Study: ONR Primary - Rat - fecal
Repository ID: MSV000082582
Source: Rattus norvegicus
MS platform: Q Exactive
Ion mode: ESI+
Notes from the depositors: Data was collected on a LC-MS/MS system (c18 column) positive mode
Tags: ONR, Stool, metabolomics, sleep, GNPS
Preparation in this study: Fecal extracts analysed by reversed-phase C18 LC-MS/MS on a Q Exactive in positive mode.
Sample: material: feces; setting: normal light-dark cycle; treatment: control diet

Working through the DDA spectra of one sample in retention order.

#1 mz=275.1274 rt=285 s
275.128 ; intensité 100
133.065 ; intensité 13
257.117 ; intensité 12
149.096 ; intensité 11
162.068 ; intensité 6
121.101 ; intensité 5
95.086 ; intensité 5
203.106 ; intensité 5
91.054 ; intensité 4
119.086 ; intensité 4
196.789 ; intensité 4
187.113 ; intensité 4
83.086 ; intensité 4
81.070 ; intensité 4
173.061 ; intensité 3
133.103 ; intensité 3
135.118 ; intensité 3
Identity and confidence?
Ion formula probably C16H19O4+.
Assigned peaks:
- 275.128 = C16H19O4+ (precursor)
- 257.117 = C16H17O3+ loss of H2O
- 203.106 = C13H15O2+ loss of C3H4O2
- 187.113 = C13H15O+ loss of C3H4O3
- 162.068 = C10H10O2+•
- 149.096 = C10H13O+
- 133.065 = C9H9O+
- 121.101 = C9H13+
- 119.086 = C9H11+
- 95.086 = C7H11+
- 91.054 = C7H7+
- 83.086 = C6H11+
- 81.070 = C6H9+

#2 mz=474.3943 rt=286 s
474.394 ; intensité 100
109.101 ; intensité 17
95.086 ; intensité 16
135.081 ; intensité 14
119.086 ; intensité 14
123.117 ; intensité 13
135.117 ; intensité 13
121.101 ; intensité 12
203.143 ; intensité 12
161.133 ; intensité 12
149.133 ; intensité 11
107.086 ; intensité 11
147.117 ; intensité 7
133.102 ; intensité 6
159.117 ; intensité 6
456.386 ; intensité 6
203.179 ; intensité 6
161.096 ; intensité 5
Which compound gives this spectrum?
Ion formula C30H52NO3+; adduct and structure open.
Assigned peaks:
- 474.394 = C30H52NO3+ (precursor)
- 456.386 = C30H50NO2+ loss of H2O
- 203.179 = C15H23+
- 203.143 = C14H19O+
- 161.133 = C12H17+
- 161.096 = C11H13O+
- 159.117 = C12H15+
- 149.133 = C11H17+
- 147.117 = C11H15+
- 135.117 = C10H15+
- 135.081 = C9H11O+
- 133.102 = C10H13+
- 123.117 = C9H15+
- 121.101 = C9H13+
- 119.086 = C9H11+
- 109.101 = C8H13+
- 107.086 = C8H11+
- 95.086 = C7H11+

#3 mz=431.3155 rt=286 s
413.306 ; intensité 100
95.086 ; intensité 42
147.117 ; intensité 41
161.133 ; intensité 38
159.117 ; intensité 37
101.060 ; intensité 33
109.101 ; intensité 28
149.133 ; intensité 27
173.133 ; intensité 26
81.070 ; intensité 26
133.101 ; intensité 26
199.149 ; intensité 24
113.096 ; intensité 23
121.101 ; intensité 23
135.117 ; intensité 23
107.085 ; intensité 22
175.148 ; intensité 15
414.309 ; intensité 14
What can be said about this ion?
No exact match. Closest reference: Muricholic acid, CC(CCC(=O)O)C1CCC2C3C(O)C(O)C4CC(O)CCC4(C)C3CCC12C ([M+H-2H2O]+ 373.2737), shifted by +58.0419 (+C3H6O). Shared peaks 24, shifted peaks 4. That gives C27H43O4+. The scaffold is a hypothesis.
Assigned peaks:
- 413.306 = C27H41O3+ loss of H2O
- 199.149 = C15H19+
- 175.148 = C13H19+
- 173.133 = C13H17+
- 161.133 = C12H17+
- 159.117 = C12H15+
- 149.133 = C11H17+
- 147.117 = C11H15+
- 135.117 = C10H15+
- 133.101 = C10H13+
- 121.101 = C9H13+
- 113.096 = C7H13O+
- 109.101 = C8H13+
- 107.085 = C8H11+
- 101.060 = C5H9O2+
- 95.086 = C7H11+
- 81.070 = C6H9+

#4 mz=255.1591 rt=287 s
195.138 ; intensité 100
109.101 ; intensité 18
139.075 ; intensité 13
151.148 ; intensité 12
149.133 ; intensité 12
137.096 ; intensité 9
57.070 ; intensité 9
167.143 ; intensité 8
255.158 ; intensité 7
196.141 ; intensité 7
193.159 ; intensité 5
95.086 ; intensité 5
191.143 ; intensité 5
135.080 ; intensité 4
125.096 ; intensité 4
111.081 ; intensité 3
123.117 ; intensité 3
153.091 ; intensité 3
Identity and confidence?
Ion formula C14H23O4+; adduct and structure open.
Assigned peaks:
- 255.158 = C14H23O4+ (precursor)
- 195.138 = C12H19O2+ loss of C2H4O2
- 193.159 = C13H21O+ loss of CH2O3
- 191.143 = C13H19O+ loss of CH2O2 + H2O
- 167.143 = C11H19O+ loss of C3H4O3
- 151.148 = C11H19+
- 149.133 = C11H17+
- 139.075 = C8H11O2+
- 137.096 = C9H13O+
- 135.080 = C9H11O+
- 109.101 = C8H13+
- 95.086 = C7H11+
- 57.070 = C4H9+

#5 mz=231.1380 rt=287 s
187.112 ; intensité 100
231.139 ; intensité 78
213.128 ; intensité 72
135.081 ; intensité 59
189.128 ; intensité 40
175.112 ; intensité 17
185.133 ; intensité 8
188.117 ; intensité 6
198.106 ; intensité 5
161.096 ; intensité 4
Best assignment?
Ion formula C15H19O2+; adduct and structure open.
Assigned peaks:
- 231.139 = C15H19O2+ (precursor)
- 213.128 = C15H17O+ loss of H2O
- 189.128 = C13H17O+ loss of C2H2O
- 187.112 = C13H15O+ loss of C2H4O
- 185.133 = C14H17+ loss of CH2O2
- 175.112 = C12H15O+ loss of C3H4O
- 161.096 = C11H13O+ loss of C4H6O
- 135.081 = C9H11O+ loss of C6H8O

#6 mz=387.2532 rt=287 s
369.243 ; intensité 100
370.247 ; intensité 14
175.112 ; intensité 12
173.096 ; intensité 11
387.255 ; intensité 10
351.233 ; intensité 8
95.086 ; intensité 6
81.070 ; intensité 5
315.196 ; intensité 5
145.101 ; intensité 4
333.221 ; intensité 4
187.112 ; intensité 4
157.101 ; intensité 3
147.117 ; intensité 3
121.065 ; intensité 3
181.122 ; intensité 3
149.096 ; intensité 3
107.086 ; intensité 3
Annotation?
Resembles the [M+H-2H2O]+ spectrum of Muricholic acid (CC(CCC(=O)O)C1CCC2C3C(O)C(O)C4CC(O)CCC4(C)C3CCC12C, m/z 373.2737); the precursor differs by +O -H2. 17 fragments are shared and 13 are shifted. Ion formula C24H35O4+. The formula is firmer than the structure.
Assigned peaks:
- 387.255 = C24H35O4+ (precursor)
- 369.243 = C24H33O3+ loss of H2O
- 351.233 = C24H31O2+ loss of 2 H2O
- 333.221 = C24H29O+ loss of 3 H2O
- 187.112 = C13H15O+
- 181.122 = C11H17O2+
- 175.112 = C12H15O+
- 173.096 = C12H13O+
- 157.101 = C12H13+
- 149.096 = C10H13O+
- 147.117 = C11H15+
- 145.101 = C11H13+
- 121.065 = C8H9O+
- 107.086 = C8H11+
- 95.086 = C7H11+
- 81.070 = C6H9+

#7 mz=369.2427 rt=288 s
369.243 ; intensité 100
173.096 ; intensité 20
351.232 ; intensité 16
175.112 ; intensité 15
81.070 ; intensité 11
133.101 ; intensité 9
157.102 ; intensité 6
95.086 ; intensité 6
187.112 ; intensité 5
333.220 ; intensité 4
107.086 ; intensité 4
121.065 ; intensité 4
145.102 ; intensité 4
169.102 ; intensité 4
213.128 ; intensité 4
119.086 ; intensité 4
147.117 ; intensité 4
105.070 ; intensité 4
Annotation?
Ion formula C24H33O3+; adduct and structure open. Likely class: Steroids and steroid derivatives. Possibly formed in the source.
Assigned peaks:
- 369.243 = C24H33O3+ (precursor)
- 351.232 = C24H31O2+ loss of H2O
- 333.220 = C24H29O+ loss of 2 H2O
- 213.128 = C15H17O+
- 187.112 = C13H15O+
- 175.112 = C12H15O+
- 173.096 = C12H13O+
- 169.102 = C13H13+
- 157.102 = C12H13+
- 147.117 = C11H15+
- 145.102 = C11H13+
- 133.101 = C10H13+
- 121.065 = C8H9O+
- 119.086 = C9H11+
- 107.086 = C8H11+
- 105.070 = C8H9+
- 95.086 = C7H11+
- 81.070 = C6H9+

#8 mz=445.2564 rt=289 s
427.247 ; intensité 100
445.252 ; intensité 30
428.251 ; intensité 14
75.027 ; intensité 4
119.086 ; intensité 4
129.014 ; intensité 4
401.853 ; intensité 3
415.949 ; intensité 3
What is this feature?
Likely formula C24H38O6 ([M+Na]+, ion C24H38NaO6+).
Assigned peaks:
- 445.252 = C24H38NaO6+ (precursor)
- 427.247 = C24H36NaO5+ loss of H2O

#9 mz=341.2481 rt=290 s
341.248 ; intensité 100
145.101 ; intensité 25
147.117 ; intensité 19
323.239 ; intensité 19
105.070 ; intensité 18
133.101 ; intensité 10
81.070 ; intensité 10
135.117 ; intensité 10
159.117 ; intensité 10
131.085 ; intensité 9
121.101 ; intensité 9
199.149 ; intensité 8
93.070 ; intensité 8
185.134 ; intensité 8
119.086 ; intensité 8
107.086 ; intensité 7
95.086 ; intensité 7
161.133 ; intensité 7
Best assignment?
Ion formula C23H33O2+; adduct and structure open. Likely class: Steroids and steroid derivatives.
Assigned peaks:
- 341.248 = C23H33O2+ (precursor)
- 323.239 = C23H31O+ loss of H2O
- 199.149 = C15H19+
- 185.134 = C14H17+
- 161.133 = C12H17+
- 159.117 = C12H15+
- 147.117 = C11H15+
- 145.101 = C11H13+
- 135.117 = C10H15+
- 133.101 = C10H13+
- 131.085 = C10H11+
- 121.101 = C9H13+
- 119.086 = C9H11+
- 107.086 = C8H11+
- 105.070 = C8H9+
- 95.086 = C7H11+
- 93.070 = C7H9+
- 81.070 = C6H9+

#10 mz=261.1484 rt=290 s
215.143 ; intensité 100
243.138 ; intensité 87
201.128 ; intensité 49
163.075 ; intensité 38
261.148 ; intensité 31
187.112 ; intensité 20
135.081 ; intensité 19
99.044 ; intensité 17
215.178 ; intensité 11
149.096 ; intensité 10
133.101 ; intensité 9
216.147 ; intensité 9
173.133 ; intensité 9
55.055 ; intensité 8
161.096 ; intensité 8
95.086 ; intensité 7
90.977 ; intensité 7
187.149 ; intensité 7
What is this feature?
Ion formula C16H21O3+; adduct and structure open.
Assigned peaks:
- 261.148 = C16H21O3+ (precursor)
- 243.138 = C16H19O2+ loss of H2O
- 215.143 = C15H19O+ loss of CH2O2
- 201.128 = C14H17O+ loss of C2H4O2
- 187.149 = C14H19+ loss of C2H2O3
- 187.112 = C13H15O+ loss of C3H6O2
- 173.133 = C13H17+ loss of C3H4O3
- 163.075 = C10H11O2+ loss of C6H10O
- 161.096 = C11H13O+
- 149.096 = C10H13O+
- 135.081 = C9H11O+
- 133.101 = C10H13+
- 99.044 = C5H7O2+
- 95.086 = C7H11+
- 55.055 = C4H7+

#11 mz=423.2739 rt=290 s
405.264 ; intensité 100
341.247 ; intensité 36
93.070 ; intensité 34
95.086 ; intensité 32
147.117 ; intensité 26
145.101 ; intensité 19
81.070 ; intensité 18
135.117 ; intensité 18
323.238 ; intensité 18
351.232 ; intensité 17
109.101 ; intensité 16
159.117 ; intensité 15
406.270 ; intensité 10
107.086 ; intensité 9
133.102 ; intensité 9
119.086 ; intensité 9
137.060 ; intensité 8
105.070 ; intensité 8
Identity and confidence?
Ion formula C24H39O6+; adduct and structure open.
Assigned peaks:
- 405.264 = C24H37O5+ loss of H2O
- 351.232 = C24H31O2+ loss of H8O4
- 341.247 = C23H33O2+ loss of CH6O4
- 323.238 = C23H31O+
- 159.117 = C12H15+
- 147.117 = C11H15+
- 145.101 = C11H13+
- 137.060 = C8H9O2+
- 135.117 = C10H15+
- 133.102 = C10H13+
- 119.086 = C9H11+
- 109.101 = C8H13+
- 107.086 = C8H11+
- 105.070 = C8H9+
- 95.086 = C7H11+
- 93.070 = C7H9+
- 81.070 = C6H9+

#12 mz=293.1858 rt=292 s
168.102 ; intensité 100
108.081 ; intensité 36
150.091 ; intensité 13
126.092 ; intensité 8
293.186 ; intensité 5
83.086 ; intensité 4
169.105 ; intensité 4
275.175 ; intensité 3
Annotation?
Ion formula C16H25N2O3+; adduct and structure open.
Assigned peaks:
- 293.186 = C16H25N2O3+ (precursor)
- 168.102 = C9H14NO2+
- 150.091 = C9H12NO+
- 126.092 = C7H12NO+
- 108.081 = C7H10N+
- 83.086 = C6H11+
